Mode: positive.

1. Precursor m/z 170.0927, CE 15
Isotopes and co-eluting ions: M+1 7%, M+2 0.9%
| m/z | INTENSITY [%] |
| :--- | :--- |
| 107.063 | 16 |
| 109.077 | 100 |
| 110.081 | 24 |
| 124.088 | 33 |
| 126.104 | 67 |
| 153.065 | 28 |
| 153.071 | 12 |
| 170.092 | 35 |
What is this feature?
Likely formula C7H11N3O2 ([M+H]+, ion C7H12N3O2+). Likely class: Carboxylic acids and derivatives. It comes off at 0.7 min.
Structure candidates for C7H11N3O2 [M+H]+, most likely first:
  1-Methyl-L-histidine, Cn1cnc(CC(N)C(=O)O)c1 25%
  3-methylhistidine, Cn1cncc1CC(N)C(=O)O 11%
  none of these 64%
Peak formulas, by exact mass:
  109.077 = C6H9N2+
  124.088 = C6H10N3+
  126.104 = C6H12N3+
  153.065 = C7H9N2O2+
  170.092 = C7H12N3O2+ precursor

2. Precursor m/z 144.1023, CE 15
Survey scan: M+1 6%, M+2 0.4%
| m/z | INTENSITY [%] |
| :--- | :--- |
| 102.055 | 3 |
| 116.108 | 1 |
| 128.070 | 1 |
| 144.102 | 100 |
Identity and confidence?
The ion is C7H14NO2+. It comes off at 0.7 min.
Peak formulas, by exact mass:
  102.055 = C4H8NO2+
  116.108 = C6H14NO+
  128.070 = C6H10NO2+
  144.102 = C7H14NO2+ precursor

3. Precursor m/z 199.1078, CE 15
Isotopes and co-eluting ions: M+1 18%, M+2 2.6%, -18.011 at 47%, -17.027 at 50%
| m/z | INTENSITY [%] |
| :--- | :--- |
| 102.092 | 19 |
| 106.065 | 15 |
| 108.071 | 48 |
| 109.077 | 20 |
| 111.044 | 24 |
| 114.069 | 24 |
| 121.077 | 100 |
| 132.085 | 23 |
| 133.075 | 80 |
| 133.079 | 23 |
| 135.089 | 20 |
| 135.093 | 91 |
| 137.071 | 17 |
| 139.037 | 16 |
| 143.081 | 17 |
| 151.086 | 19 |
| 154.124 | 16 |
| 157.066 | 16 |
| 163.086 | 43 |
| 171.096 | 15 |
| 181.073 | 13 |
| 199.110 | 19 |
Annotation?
Ion formula probably C9H15N2O3+. It comes off at 1.1 min.
Structure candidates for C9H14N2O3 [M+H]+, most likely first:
  2-Methyl-3-(2',3',4'-trihydroxybutyl)pyrazine, Cc1nccnc1CC(O)C(O)CO 14%
  none of these 86%
Peak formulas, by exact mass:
  102.092 = C5H12NO+
  106.065 = C7H8N+
  111.044 = C6H7O2+
  121.077 = C7H9N2+
  133.075 = C8H9N2+
  135.093 = C8H11N2+
  137.071 = C7H9N2O+
  143.081 = C6H11N2O2+
  151.086 = C8H11N2O+
  163.086 = C9H11N2O+
  199.110 = C9H15N2O3+ precursor

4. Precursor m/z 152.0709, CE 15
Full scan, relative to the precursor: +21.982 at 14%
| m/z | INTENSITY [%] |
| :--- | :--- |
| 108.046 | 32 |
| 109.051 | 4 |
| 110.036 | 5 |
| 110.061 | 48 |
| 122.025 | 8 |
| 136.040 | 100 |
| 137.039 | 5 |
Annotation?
The ion is C8H10NO2+. May be an in-source fragment. It comes off at 1.3 min.
Peak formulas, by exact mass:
  108.046 = C6H6NO+
  110.061 = C6H8NO+
  122.025 = C6H4NO2+
  136.040 = C7H6NO2+

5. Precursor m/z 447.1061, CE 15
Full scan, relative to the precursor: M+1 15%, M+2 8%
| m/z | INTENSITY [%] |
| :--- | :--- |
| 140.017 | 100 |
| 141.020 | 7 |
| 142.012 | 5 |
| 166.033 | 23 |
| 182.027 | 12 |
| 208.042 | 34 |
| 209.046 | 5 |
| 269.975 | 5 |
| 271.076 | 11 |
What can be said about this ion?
Likely formula C17H22N2O10S ([M+H]+, ion C17H23N2O10S+). Likely class: Carboxylic acids and derivatives. It comes off at 1.4 min.
Structure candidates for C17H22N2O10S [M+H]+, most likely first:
  CC(=O)Nc1ccc(OC2OC(C(=O)O)C(O)C(O)C2O)c(SCC(N)C(=O)O)c1 (in silico) 9%
  CC(=O)Nc1ccc(O)c(SCC(N)C(=O)OC2OC(C(=O)O)C(O)C(O)C2O)c1 (in silico) 3%
  none of these 88%
Peak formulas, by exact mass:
  140.017 = C6H6NOS+
  142.012 = C5H4NO4+
  166.033 = C8H8NOS+
  182.027 = C8H8NO2S+
  208.042 = C10H10NO2S+
  271.076 = C11H15N2O4S+

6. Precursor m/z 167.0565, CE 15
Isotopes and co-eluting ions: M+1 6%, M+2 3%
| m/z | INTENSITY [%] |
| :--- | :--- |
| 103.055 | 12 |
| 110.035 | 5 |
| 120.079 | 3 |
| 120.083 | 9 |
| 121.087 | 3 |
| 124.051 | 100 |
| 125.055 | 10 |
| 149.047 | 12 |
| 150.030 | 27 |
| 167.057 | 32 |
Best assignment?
Likely formula C6H6N4O2 ([M+H]+, ion C6H7N4O2+). Likely class: Imidazopyrimidines. It comes off at 1.6 min.
Structure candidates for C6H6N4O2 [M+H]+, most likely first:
  7-methylxanthine, Cn1cnc2nc(O)nc(O)c21 48%
  3-Methylxanthine, Cn1c(=O)[nH]c(=O)c2[nH]cnc21 7%
  9-Methylxanthine, Cn1cnc2c(=O)[nH]c(=O)[nH]c21 4%
  none of these 41%
Peak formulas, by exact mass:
  110.035 = C4H4N3O+
  124.051 = C5H6N3O+
  149.047 = C6H5N4O+
  150.030 = C6H4N3O2+
  167.057 = C6H7N4O2+ precursor

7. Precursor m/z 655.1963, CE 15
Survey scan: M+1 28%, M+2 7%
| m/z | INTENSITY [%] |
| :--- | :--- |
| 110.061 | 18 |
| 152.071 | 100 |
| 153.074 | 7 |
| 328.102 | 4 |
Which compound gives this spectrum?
The ion is C28H35N2O16+. Likely class: Organooxygen compounds. It comes off at 1.7 min.
Structure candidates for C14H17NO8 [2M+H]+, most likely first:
  Acetaminophen glucuronide, CC(=O)Nc1ccc(OC2OC(C(=O)O)C(O)C(O)C2O)cc1 30%
  none of these 70%
Peak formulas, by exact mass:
  110.061 = C6H8NO+
  152.071 = C8H10NO2+
  328.102 = C14H18NO8+

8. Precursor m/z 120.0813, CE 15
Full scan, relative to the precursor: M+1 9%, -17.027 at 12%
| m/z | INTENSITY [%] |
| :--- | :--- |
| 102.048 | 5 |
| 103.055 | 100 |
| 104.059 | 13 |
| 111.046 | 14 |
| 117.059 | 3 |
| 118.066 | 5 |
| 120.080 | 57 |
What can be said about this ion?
The ion is C8H10N+. It comes off at 1.8 min.
Peak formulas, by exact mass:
  103.055 = C8H7+
  120.080 = C8H10N+ precursor

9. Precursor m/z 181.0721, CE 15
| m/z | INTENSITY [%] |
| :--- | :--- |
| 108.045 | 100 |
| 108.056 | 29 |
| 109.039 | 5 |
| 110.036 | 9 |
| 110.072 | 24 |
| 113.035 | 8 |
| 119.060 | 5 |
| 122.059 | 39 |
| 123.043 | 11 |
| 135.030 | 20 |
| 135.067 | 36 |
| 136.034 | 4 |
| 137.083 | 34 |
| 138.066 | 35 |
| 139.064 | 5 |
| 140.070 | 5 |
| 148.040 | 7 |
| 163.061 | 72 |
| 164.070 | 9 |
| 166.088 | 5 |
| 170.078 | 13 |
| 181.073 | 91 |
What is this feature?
Likely formula C7H8N4O2 ([M+H]+, ion C7H9N4O2+). It comes off at 1.8 min.
Structure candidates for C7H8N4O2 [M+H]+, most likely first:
  Theobromine, Cn1cnc2c1c(=O)[nH]c(=O)n2C 22%
  none of these 78%
Peak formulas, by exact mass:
  108.045 = C6H6NO+
  108.056 = C5H6N3+
  109.039 = C5H5N2O+
  110.072 = C5H8N3+
  113.035 = C4H5N2O2+
  135.030 = C5H3N4O+
  135.067 = C6H7N4+
  137.083 = C6H9N4+
  138.066 = C6H8N3O+
  163.061 = C7H7N4O+
  181.073 = C7H9N4O2+ precursor

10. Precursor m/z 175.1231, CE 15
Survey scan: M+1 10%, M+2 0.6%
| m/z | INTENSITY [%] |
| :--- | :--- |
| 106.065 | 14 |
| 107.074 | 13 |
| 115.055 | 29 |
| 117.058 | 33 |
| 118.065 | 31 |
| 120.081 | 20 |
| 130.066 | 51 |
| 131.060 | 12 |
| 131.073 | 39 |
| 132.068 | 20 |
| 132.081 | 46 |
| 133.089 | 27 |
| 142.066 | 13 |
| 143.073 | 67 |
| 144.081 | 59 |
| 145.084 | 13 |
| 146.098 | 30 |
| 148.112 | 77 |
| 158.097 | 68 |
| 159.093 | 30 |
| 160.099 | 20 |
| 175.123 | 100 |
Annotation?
Likely formula C11H14N2 ([M+H]+, ion C11H15N2+). It comes off at 1.9 min.
Peak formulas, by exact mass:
  106.065 = C7H8N+
  115.055 = C9H7+
  118.065 = C8H8N+
  120.081 = C8H10N+
  130.066 = C9H8N+
  131.060 = C8H7N2+
  132.081 = C9H10N+
  144.081 = C10H10N+
  146.098 = C10H12N+
  148.112 = C10H14N+
  158.097 = C11H12N+
  159.093 = C10H11N2+
  175.123 = C11H15N2+ precursor

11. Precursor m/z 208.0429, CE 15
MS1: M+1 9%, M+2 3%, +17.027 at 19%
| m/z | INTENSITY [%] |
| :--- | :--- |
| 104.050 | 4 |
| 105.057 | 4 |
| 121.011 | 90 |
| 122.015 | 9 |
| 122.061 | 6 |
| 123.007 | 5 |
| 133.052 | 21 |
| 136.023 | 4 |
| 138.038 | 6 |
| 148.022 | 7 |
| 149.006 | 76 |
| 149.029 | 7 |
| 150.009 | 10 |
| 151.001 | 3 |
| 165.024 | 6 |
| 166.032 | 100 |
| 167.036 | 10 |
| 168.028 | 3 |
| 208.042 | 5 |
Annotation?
The ion is C10H10NO2S+. It comes off at 2.0 min.
Peak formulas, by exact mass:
  121.011 = C7H5S+
  122.061 = C7H8NO+
  138.038 = C7H8NS+
  148.022 = C8H6NS+
  149.006 = C8H5OS+
  166.032 = C8H8NOS+
  208.042 = C10H10NO2S+ precursor

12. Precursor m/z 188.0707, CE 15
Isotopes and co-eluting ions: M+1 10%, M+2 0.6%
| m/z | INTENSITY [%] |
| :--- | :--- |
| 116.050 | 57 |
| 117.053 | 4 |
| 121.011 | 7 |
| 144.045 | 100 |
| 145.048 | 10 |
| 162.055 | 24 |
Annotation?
The ion is C11H10NO2+. Likely class: Indoles and derivatives. It comes off at 2.0 min.
Peak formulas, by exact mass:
  116.050 = C8H6N+
  144.045 = C9H6NO+
  162.055 = C9H8NO2+

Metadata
Acquired on: Waters SYNAPT G2-S
